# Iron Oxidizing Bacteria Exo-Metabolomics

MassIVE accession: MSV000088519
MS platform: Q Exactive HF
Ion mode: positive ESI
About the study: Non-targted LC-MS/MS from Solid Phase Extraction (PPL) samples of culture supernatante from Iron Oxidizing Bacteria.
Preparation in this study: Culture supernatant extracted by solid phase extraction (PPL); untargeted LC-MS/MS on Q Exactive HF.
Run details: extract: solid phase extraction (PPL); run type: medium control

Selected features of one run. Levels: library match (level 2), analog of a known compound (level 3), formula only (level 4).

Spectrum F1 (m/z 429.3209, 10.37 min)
135.117 (100) C10H15+, 217.143 (85) C11H21O4+, 153.127 (70) C10H17O+, 69.071 (47) C5H9+, 97.065 (31) C6H9O+, 81.070 (29) C6H9+, 107.086 (29) C8H11+, 95.086 (28) C7H11+, 83.086 (24) C6H11+, 93.070 (24) C7H9+, 245.175 (20), 163.148 (16) C12H19+, 121.101 (16) C9H13+, 67.055 (14) C5H7+, 109.102 (14) C8H13+, 111.117 (13) C8H15+, 111.081 (13) C7H11O+, 181.122 (12) C11H17O2+, 163.112 (12) C11H15O+, 79.055 (11) C6H7+, 97.102 (9) C7H13+, 181.159 (9) C12H21O+
Assignment: Ion C24H45O6+, likely [M+H]+ of C24H44O6; structure open. Likely class: Fatty Acyls.
Chance of each structure for C24H44O6 [M+H]+: 0.10 O=C(O)CCCCCCCCCCCCOC(=O)CCCCCCCCCC(=O)O (in silico); 0.90 other

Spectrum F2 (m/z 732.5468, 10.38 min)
89.060 (100) C4H9O2+, 133.086 (33) C6H13O3+, 57.071 (30) C4H9+, 71.086 (27) C5H11+, 85.102 (18) C6H13+, 87.045 (12) C4H7O2+, 73.065 (10) C4H9O+, 177.112 (8) C8H17O4+, 74.097 (7), 117.091 (6) C6H13O2+, 216.813 (5)
Assignment: Ion C36H78NO13+, likely [M+NH4]+ of C36H74O13; structure open.
Chance of each structure for C36H74O13 [M+NH4]+: 0.46 CCCCCCCCCCCCOCCOCCOCCOCCOCCOCCOCCOCCOCCOCCOCCOCCO; 0.54 other

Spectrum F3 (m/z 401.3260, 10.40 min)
135.117 (100) C10H15+, 69.071 (76) C5H9+, 95.086 (67) C7H11+, 153.127 (66) C10H17O+, 217.143 (51) C11H21O4+ (C12H24O lost), 81.070 (51) C6H9+, 312.297 (49), 107.086 (38) C8H11+, 83.086 (37) C6H11+, 347.294 (36), 93.070 (36) C7H9+, 97.065 (36) C6H9O+, 109.102 (33) C8H13+, 121.101 (31) C9H13+, 365.305 (30), 67.055 (29) C5H7+, 97.102 (28) C7H13+, 57.071 (23) C4H9+, 74.097 (23), 177.164 (22) C13H21+, 216.910 (22), 55.055 (21) C4H7+
Assignment: Composition C23H45O5+; not identified further.

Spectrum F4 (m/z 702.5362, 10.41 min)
89.060 (100) C4H9O2+, 133.086 (43) C6H13O3+, 57.071 (41) C4H9+, 71.086 (41) C5H11+, 85.102 (27) C6H13+, 74.097 (17), 177.112 (10) C8H17O4+, 87.045 (10) C4H7O2+, 73.065 (8) C4H9O+, 117.091 (6) C6H13O2+, 69.071 (5) C5H9+, 99.117 (4) C7H15+, 113.133 (3)
Assignment: Ion C35H76NO12+, likely [M+NH4]+ of C35H72O12; structure open. Likely class: Organooxygen compounds.
Chance of each structure for C35H72O12 [M+NH4]+: 0.30 CCCCCCCCCCCCCOCCOCCOCCOCCOCCOCCOCCOCCOCCOCCOCCO; 0.08 CC(C)CCCCCCCCCCOCCOCCOCCOCCOCCOCCOCCOCCOCCOCCOCCO; 0.62 other

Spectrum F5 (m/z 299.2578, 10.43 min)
57.071 (100) C4H9+, 95.086 (92) C7H11+, 83.086 (87) C6H11+, 69.071 (87) C5H9+, 85.102 (84) C6H13+, 81.070 (82) C6H9+, 97.102 (70) C7H13+, 113.096 (69) C7H13O+ (C11H22O2 lost), 109.101 (63) C8H13+ (C10H22O3 lost), 67.055 (52) C5H7+, 71.086 (41) C5H11+, 111.117 (31) C8H15+ (C10H20O3 lost), 55.055 (30) C4H7+, 123.117 (28) C9H15+ (C9H20O3 lost), 135.117 (24) C10H15+ (C8H20O3 lost), 107.086 (20) C8H11+ (C10H24O3 lost), 121.101 (19) C9H13+ (C9H22O3 lost), 133.101 (19) C10H13+ (C8H22O3 lost), 99.081 (18) C6H11O+, 93.070 (17) C7H9+, 245.227 (17) C18H29+ (3 H2O lost), 127.112 (16) C8H15O+ (C10H20O2 lost)
Assignment: Composition C18H35O3+; not identified further. Likely class: Fatty Acyls.

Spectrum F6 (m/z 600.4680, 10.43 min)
89.060 (100) C4H9O2+, 133.086 (34) C6H13O3+, 57.071 (31) C4H9+, 71.086 (29) C5H11+, 85.102 (20) C6H13+, 73.065 (9) C4H9O+, 177.112 (9) C8H17O4+, 87.045 (6) C4H7O2+, 117.091 (5) C6H13O2+, 99.117 (3) C7H15+
Assignment: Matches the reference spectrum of Polidocanol. Formula C30H62O10, ion [M+NH4]+, structure CCCCCCCCCCCCOCCOCCOCCOCCOCCOCCOCCOCCOCCO. Branching and double-bond position are not determined by this spectrum. (Organic oxygen compounds > Organooxygen compounds)

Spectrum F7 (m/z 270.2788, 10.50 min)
270.279 (100) C17H36NO+ precursor, 158.154 (41) C9H20NO+ (C8H16 lost), 57.071 (14) C4H9+, 102.092 (10) C5H12NO+ (C12H24 lost), 71.086 (8) C5H11+ (C12H25NO lost), 217.204 (3), 60.045 (3) C2H6NO+, 83.086 (2), 88.076 (1), 214.217 (1)
Assignment: Ion C17H36NO+, likely [M+H]+ of C17H35NO; structure open.
Chance of each structure for C17H35NO [M+H]+: 0.15 N-(2-ethylhexyl)-3,5,5-trimethylhexanamide, CCCCC(CC)CNC(=O)CC(C)CC(C)(C)C; 0.03 CCCCCCCCNC(=O)CC(C)CC(C)(C)C (in silico); 0.82 other

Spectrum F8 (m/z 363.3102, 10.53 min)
89.060 (100), 57.071 (38) C4H9+, 71.086 (32) C5H11+, 133.086 (22), 85.102 (20) C6H13+, 195.122 (6) C8H19O5+ (C12H24 lost), 107.071 (5) C4H11O3+, 73.065 (4) C4H9O+
Assignment: [M+H]+, C20H42O5, C(CCCCCCC)CCCCOCCOCCOCCOCCO, 3,6,9,12-Tetraoxatetracosan-1-ol [level 2] Chain, branch and double-bond positions are not determined.

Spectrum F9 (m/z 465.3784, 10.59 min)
89.060 (100), 57.071 (46) C4H9+, 71.086 (41) C5H11+, 133.086 (33), 85.102 (25) C6H13+, 74.097 (11), 177.112 (5), 69.070 (4) C5H9+, 73.065 (4)
Assignment: Composition C25H53O7+; not identified further. Likely class: Organooxygen compounds.

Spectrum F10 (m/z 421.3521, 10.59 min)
89.060 (100), 57.071 (43) C4H9+, 71.086 (42) C5H11+, 133.086 (35), 85.102 (25) C6H13+, 239.149 (5), 177.112 (4), 69.070 (3), 107.071 (3)
Assignment: Ion C23H49O6+, likely [M+H]+ of C23H48O6; structure open. Likely class: Organooxygen compounds.
Chance of each structure for C23H48O6 [M+H]+: 0.48 2-[2-[2-[2-(2-tridecoxyethoxy)ethoxy]ethoxy]ethoxy]ethanol, CCCCCCCCCCCCCOCCOCCOCCOCCOCCO; 0.52 other

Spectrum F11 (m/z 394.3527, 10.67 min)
89.060 (100), 133.086 (36), 57.071 (32) C4H9+, 195.123 (30) C8H19O5+ (C13H29N lost), 71.086 (30) C5H11+, 85.102 (19) C6H13+, 107.071 (8) C4H11O3+, 151.097 (6) C6H15O4+, 177.112 (6), 74.097 (5)
Assignment: Ion C21H48NO5+, likely [M+NH4]+ of C21H44O5; structure open. Likely class: Organooxygen compounds.
Chance of each structure for C21H44O5 [M+NH4]+: 0.30 2-[2-[2-(2-tridecoxyethoxy)ethoxy]ethoxy]ethanol, CCCCCCCCCCCCCOCCOCCOCCOCCO; 0.05 2-[2-[2-[2-(11-methyldodecoxy)ethoxy]ethoxy]ethoxy]ethanol, CC(C)CCCCCCCCCCOCCOCCOCCOCCO; 0.65 other

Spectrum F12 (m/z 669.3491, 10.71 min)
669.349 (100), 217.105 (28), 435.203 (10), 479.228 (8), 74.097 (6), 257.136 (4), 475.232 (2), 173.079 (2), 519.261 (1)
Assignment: Unknown.

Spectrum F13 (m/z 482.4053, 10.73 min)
89.060 (100), 133.086 (40), 71.086 (26) C5H11+, 57.071 (26) C4H9+, 85.102 (16) C6H13+, 177.112 (10), 74.097 (8), 283.175 (5) C12H27O7+ (C13H29N lost), 73.065 (4) C4H9O+
Assignment: Ion C25H56NO7+, likely [M+NH4]+ of C25H52O7; structure open. Likely class: Organooxygen compounds.
Chance of each structure for C25H52O7 [M+NH4]+: 0.30 CCCCCCCCCCCCCOCCOCCOCCOCCOCCOCCO; 0.11 CC(C)CCCCCCCCCCOCCOCCOCCOCCOCCOCCO; 0.59 other

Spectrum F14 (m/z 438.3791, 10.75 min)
89.060 (100), 133.086 (41), 57.071 (27) C4H9+, 71.086 (25) C5H11+, 85.102 (17) C6H13+, 239.149 (11) C10H23O6+ (C13H29N lost), 74.097 (8), 177.112 (6), 73.065 (4), 151.096 (3), 107.071 (3)
Assignment: Ion C23H52NO6+, likely [M+NH4]+ of C23H48O6; structure open. Likely class: Organooxygen compounds.
Chance of each structure for C23H48O6 [M+NH4]+: 0.30 2-[2-[2-[2-(2-tridecoxyethoxy)ethoxy]ethoxy]ethoxy]ethanol, CCCCCCCCCCCCCOCCOCCOCCOCCOCCO; 0.70 other

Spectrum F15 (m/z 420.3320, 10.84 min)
171.138 (100) C10H19O2+, 74.097 (98), 57.071 (34) C4H9+, 85.102 (4), 71.086 (3), 73.029 (3)
Assignment: Composition C22H46NO6+; not identified further.

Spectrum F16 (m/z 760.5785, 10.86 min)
74.097 (100), 89.060 (59) C4H9O2+, 57.071 (25) C4H9+, 133.086 (22) C6H13O3+, 71.086 (21) C5H11+, 85.102 (11) C6H13+, 87.045 (9) C4H7O2+, 177.113 (7) C8H17O4+, 73.065 (6) C4H9O+, 75.100 (5), 117.091 (5) C6H13O2+, 83.086 (4) C6H11+, 97.102 (4) C7H13+, 59.050 (3), 303.327 (3)
Assignment: Composition C38H82NO13+; not identified further. Likely class: Organooxygen compounds.

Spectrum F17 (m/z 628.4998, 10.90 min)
89.060 (100) C4H9O2+, 133.086 (35) C6H13O3+, 57.071 (32) C4H9+, 71.086 (30) C5H11+, 85.102 (20) C6H13+, 74.097 (16), 73.065 (8) C4H9O+, 177.112 (8) C8H17O4+, 87.045 (6) C4H7O2+, 117.091 (5) C6H13O2+, 97.102 (4) C7H13+, 83.086 (4), 69.071 (3)
Assignment: Ion C32H70NO10+, likely [M+NH4]+ of C32H66O10; structure open. Likely class: Organooxygen compounds.
Chance of each structure for C32H66O10 [M+NH4]+: 0.50 CCCCCCCCCCCCCCOCCOCCOCCOCCOCCOCCOCCOCCOCCO; 0.50 other

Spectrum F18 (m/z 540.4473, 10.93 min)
89.060 (100), 133.086 (39), 57.071 (31) C4H9+, 71.086 (30) C5H11+, 85.102 (20) C6H13+, 74.097 (16), 177.112 (9), 73.065 (7) C4H9O+, 83.086 (4) C6H11+, 97.102 (4), 87.045 (3), 69.071 (3)
Assignment: Ion C28H62NO8+, likely [M+NH4]+ of C28H58O8; structure open. Likely class: Organooxygen compounds.
Chance of each structure for C28H58O8 [M+NH4]+: 0.48 CCCCCCCCCCCCCCOCCOCCOCCOCCOCCOCCOCCO; 0.52 other

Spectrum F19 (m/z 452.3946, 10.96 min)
89.060 (100), 133.086 (38), 57.071 (32) C4H9+, 71.086 (31) C5H11+, 74.097 (22), 85.102 (19) C6H13+, 177.112 (8), 239.149 (8) C10H23O6+, 73.065 (6) C4H9O+, 97.102 (4) C7H13+, 83.086 (4), 69.070 (3)
Assignment: Composition C24H54NO6+; not identified further. Likely class: Organooxygen compounds.

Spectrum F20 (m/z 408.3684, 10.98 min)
74.097 (100), 89.060 (36), 57.070 (21) C4H9+, 133.086 (12), 71.086 (11) C5H11+, 85.102 (6) C6H13+, 195.123 (5) C8H19O5+, 151.098 (4) C6H15O4+, 280.938 (4)
Assignment: Composition C22H50NO5+; not identified further. Likely class: Organooxygen compounds.

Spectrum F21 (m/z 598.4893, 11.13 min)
74.097 (100), 89.060 (70), 133.086 (29), 57.071 (28) C4H9+, 71.086 (18) C5H11+, 85.102 (14) C6H13+, 73.066 (6) C4H9O+, 177.113 (6), 75.100 (4)
Assignment: Composition C31H68NO9+; not identified further. Likely class: Organooxygen compounds.

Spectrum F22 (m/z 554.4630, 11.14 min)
89.060 (100), 74.097 (96), 133.086 (40), 57.071 (33) C4H9+, 71.086 (30) C5H11+, 85.102 (22) C6H13+, 217.771 (10), 177.112 (9), 73.065 (7) C4H9O+, 97.101 (7) C7H13+, 83.086 (5) C6H11+, 117.091 (5) C6H13O2+, 87.044 (5) C4H7O2+, 69.071 (4) C5H9+, 99.117 (3)
Assignment: Composition C29H64NO8+; not identified further. Likely class: Organooxygen compounds.

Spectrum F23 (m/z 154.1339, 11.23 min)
98.072 (100) C4H8N3+ (C4H8 lost), 57.045 (34) C2H5N2+ (C6H11N lost), 57.071 (21) C4H9+ (C4H7N3 lost), 81.045 (8) C4H5N2+ (C4H11N lost), 154.134 (6) C8H16N3+ precursor
Assignment: Ion C8H16N3+, likely [M+H]+ of C8H15N3; structure open.

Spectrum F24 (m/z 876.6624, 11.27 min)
89.060 (100) C4H9O2+, 74.097 (49), 133.086 (39) C6H13O3+, 71.086 (25) C5H11+, 85.102 (21) C6H13+, 87.045 (15) C4H7O2+, 73.065 (10) C4H9O+, 117.091 (6) C6H13O2+, 97.102 (6) C7H13+, 177.112 (6) C8H17O4+, 69.070 (5) C5H9+, 131.070 (4) C6H11O3+, 224.054 (3), 83.086 (3)
Assignment: Composition C44H94NO15+; not identified further. Likely class: Organooxygen compounds.

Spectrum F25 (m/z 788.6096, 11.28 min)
89.060 (100) C4H9O2+, 133.086 (38) C6H13O3+, 57.071 (32) C4H9+, 71.086 (28) C5H11+, 74.097 (19), 85.102 (19) C6H13+, 87.045 (12) C4H7O2+, 177.112 (9) C8H17O4+, 73.065 (9) C4H9O+, 117.091 (7) C6H13O2+, 97.102 (6) C7H13+, 83.086 (5) C6H11+, 69.070 (4)
Assignment: Ion C40H86NO13+, likely [M+NH4]+ of C40H82O13; structure open. Likely class: Organooxygen compounds.
Chance of each structure for C40H82O13 [M+NH4]+: 0.48 CCCCCCCCCCCCCCCCOCCOCCOCCOCCOCCOCCOCCOCCOCCOCCOCCOCCO; 0.03 CCCCCCCCCCCCC(CC)COCCOCCOCCOCCOCCOCCOCCOCCOCCOCCOCCOCCO; 0.49 other
